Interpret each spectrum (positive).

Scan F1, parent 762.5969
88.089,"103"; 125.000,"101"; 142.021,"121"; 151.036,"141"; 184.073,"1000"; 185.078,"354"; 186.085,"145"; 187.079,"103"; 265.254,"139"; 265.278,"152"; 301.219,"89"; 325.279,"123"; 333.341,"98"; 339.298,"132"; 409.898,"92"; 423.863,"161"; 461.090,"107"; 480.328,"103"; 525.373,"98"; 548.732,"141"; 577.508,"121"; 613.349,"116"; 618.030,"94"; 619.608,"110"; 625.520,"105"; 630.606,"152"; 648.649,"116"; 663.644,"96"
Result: Lipid: PC 34:0 (C42H84NO8P, [M+H]+). Observed at 7.4 min.
Peak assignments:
- 125.000: C2H6O4P+
- 265.254: C18H33O+

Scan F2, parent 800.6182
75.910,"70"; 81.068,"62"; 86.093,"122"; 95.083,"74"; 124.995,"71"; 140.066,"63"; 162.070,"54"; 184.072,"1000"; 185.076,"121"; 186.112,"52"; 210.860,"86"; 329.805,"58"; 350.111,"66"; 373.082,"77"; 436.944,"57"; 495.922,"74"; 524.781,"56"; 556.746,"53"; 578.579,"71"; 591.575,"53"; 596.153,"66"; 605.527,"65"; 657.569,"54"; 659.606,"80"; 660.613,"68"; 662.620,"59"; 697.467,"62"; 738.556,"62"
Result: The ion is C45H87NO8P+. Likely class: Glycerophospholipids. Observed at 7.6 min.
Peak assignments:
- 186.112: C9H16NO3+
- 659.606: C40H84O4P+

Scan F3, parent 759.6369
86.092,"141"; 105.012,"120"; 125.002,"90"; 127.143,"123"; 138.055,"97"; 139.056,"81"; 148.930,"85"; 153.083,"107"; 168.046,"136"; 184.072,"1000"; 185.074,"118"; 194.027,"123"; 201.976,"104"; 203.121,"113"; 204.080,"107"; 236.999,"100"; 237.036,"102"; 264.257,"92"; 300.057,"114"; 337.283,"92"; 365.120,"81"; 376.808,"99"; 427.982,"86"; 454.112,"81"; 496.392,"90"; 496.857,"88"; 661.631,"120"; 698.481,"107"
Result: Fragments are those of a sphingomyelin. Mass fits SM 38:1;O2, C43H87N2O6P, as [M+H]+. Observed at 7.5 min.
Peak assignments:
- 138.055: C7H8NO2+
- 661.631: C39H86N2O3P+ (loss of C4H2O3)

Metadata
Instrument: maXis
Study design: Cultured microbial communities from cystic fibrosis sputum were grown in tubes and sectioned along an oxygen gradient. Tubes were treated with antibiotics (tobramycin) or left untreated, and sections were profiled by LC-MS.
Run type: blank
Project: 3D WinCF Tubes
Keywords: cystic fibrosis
Accession: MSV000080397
